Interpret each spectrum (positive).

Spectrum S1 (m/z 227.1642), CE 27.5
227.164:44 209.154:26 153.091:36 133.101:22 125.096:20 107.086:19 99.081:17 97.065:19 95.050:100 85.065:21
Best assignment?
Ion formula C13H23O3+; adduct and structure open.

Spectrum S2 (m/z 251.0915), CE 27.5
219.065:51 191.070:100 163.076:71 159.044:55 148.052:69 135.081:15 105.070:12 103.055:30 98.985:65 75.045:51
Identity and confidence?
Ion formula C13H15O5+; adduct and structure open.

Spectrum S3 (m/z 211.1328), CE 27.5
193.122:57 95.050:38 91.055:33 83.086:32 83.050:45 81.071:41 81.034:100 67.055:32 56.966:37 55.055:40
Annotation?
Ion formula C12H19O3+; adduct and structure open.

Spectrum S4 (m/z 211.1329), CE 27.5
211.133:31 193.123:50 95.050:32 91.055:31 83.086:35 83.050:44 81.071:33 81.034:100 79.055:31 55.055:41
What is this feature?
Ion formula C12H19O3+; adduct and structure open.
Possible structures for C12H18O3 [M+H]+ (probability): 2-furan-octanoic acid, O=C(O)CCCCCCCc1ccco1 (47%) | not listed (53%)

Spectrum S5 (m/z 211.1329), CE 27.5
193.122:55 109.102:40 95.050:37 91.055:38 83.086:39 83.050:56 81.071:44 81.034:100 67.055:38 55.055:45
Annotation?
Ion formula C12H19O3+; adduct and structure open.
Possible structures for C12H18O3 [M+H]+ (probability): 2-furan-octanoic acid, O=C(O)CCCCCCCc1ccco1 (47%) | not listed (53%)

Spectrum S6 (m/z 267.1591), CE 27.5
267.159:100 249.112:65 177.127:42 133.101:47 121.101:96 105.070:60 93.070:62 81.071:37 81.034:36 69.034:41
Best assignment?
Ion formula C15H23O4+; adduct and structure open.

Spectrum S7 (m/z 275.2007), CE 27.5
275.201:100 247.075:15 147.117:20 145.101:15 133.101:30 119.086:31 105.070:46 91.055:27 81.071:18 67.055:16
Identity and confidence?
Ion formula C18H27O2+; adduct and structure open. Class: Fatty Acyls.

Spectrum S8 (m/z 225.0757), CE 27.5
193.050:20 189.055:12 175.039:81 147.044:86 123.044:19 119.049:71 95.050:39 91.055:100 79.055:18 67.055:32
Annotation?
Ion formula C11H13O5+; adduct and structure open.

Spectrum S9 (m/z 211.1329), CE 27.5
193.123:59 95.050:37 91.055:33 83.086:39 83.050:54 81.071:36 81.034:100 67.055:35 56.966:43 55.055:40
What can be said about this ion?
Ion formula C12H19O3+; adduct and structure open.
Possible structures for C12H18O3 [M+H]+ (probability): 2-furan-octanoic acid, O=C(O)CCCCCCCc1ccco1 (47%) | not listed (53%)

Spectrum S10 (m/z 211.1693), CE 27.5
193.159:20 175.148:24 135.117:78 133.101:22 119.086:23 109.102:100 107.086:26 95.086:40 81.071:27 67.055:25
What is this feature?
Ion formula C13H23O2+; adduct and structure open.

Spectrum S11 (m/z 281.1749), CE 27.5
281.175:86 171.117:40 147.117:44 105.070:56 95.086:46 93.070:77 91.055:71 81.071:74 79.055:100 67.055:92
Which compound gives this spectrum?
Ion formula C16H25O4+; adduct and structure open.

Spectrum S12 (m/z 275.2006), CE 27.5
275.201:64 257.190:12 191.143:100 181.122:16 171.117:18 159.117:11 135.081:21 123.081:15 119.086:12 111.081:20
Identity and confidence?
Ion formula C18H27O2+; adduct and structure open.
Possible structures for C18H26O2 [M+H]+ (probability): CC(=O)C=CC=C(C)C=CC12OC1(C)CCCC2(C)C (36%) | CC(=O)CCC=C(C)C=CC1=C(C)C(=O)CCC1(C)C (17%) | CC(=O)CCC=C(C)C=CC1C(C)=CC(=O)CC1(C)C (4%) | CC(=O)C=CC1(C)C(C)CCC2(C)C(C)=CC(=O)CC21 (4%) | not listed (39%)

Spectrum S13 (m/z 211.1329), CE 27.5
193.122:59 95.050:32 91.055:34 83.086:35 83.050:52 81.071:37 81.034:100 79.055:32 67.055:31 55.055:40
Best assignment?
Ion formula C12H19O3+; adduct and structure open.
Possible structures for C12H18O3 [M+H]+ (probability): 2-furan-octanoic acid, O=C(O)CCCCCCCc1ccco1 (47%) | not listed (53%)

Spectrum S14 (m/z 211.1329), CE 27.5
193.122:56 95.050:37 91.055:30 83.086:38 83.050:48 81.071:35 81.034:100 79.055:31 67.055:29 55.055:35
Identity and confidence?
Ion formula C12H19O3+; adduct and structure open.
Possible structures for C12H18O3 [M+H]+ (probability): 2-furan-octanoic acid, O=C(O)CCCCCCCc1ccco1 (47%) | not listed (53%)

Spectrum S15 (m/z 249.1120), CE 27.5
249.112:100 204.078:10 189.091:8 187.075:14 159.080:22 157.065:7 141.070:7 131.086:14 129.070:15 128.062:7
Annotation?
Ion formula C14H17O4+; adduct and structure open.

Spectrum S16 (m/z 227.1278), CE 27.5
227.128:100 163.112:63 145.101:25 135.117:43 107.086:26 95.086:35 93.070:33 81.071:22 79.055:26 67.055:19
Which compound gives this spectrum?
Ion C12H19O4+, likely [M+H]+ of C12H18O4; structure open.

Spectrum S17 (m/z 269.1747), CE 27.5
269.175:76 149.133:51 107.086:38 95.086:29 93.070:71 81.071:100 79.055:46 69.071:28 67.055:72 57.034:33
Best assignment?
Ion formula C15H25O4+; adduct and structure open.

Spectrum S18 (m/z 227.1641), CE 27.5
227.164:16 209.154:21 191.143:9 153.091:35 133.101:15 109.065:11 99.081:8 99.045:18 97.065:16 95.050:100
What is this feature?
Ion formula C13H23O3+; adduct and structure open.

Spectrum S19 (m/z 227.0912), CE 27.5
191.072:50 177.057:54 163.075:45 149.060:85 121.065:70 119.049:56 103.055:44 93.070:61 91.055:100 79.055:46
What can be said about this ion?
Ion C11H15O5+, likely [M+H]+ of C11H14O5; structure open.
Possible structures for C11H14O5 [M+H]+ (probability): Genipin, COC(=O)C1=COC(O)C2C(CO)=CCC12 (43%) | COC(=O)C1=COC2OCC3CC(O)C1C32 (15%) | COC1OC=C(C(=O)O)C2CC=C(CO)C12 (6%) | COC(=O)C1=COCC2C1CC1OC12CO (5%) | COC(=O)C1=COCC2C(C(O)O)=CCC12 (5%) | not listed (26%)

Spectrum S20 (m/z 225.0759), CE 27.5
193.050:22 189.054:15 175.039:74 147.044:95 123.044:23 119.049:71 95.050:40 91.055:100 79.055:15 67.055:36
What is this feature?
Ion formula C11H13O5+; adduct and structure open.

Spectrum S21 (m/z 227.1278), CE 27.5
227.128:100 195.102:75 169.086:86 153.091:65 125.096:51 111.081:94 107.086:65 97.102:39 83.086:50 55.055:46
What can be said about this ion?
Ion C12H19O4+, likely [M+H]+ of C12H18O4; structure open. Class: Keto acids and derivatives.

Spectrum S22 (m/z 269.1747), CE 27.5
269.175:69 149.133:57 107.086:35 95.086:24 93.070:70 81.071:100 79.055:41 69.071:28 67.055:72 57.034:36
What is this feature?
Ion formula C15H25O4+; adduct and structure open.

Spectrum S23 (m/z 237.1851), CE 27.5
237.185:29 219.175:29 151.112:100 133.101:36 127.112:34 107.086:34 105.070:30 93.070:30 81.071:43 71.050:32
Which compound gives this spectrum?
Ion formula C15H25O2+; adduct and structure open.

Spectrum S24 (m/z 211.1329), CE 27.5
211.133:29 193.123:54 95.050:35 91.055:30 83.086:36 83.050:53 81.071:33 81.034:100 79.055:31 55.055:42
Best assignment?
Ion formula C12H19O3+; adduct and structure open.
Possible structures for C12H18O3 [M+H]+ (probability): 2-furan-octanoic acid, O=C(O)CCCCCCCc1ccco1 (47%) | not listed (53%)

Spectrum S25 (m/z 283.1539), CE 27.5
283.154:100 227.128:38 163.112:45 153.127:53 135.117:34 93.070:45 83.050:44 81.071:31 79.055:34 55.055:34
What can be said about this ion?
Ion C15H23O5+, likely [M+H]+ of C15H22O5; structure open.

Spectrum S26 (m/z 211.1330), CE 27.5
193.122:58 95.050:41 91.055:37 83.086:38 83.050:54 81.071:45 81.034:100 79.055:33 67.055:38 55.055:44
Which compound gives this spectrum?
Ion formula C12H19O3+; adduct and structure open.
Possible structures for C12H18O3 [M+H]+ (probability): 2-furan-octanoic acid, O=C(O)CCCCCCCc1ccco1 (47%) | not listed (53%)

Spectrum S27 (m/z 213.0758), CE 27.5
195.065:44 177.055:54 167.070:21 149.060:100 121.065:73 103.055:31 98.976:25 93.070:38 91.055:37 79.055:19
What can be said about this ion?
Ion C10H13O5+, likely [M+H]+ of C10H12O5; structure open.

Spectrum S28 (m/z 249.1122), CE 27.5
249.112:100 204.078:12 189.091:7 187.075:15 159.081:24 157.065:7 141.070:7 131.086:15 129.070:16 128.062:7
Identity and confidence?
Ion formula C14H17O4+; adduct and structure open.

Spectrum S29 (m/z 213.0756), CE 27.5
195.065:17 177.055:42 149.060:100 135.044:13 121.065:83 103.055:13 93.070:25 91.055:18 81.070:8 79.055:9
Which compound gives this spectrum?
Ion C10H13O5+, likely [M+H]+ of C10H12O5; structure open.

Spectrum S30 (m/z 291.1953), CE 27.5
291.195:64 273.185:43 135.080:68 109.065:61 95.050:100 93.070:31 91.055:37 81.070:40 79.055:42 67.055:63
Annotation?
Ion formula C18H27O3+; adduct and structure open.

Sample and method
Source given for the study: Gardenia jasminoides
Acquired on: Q Exactive
Dataset: Reference metabolome of Gardenia jasminoides, several tissues, redundant spectra removed
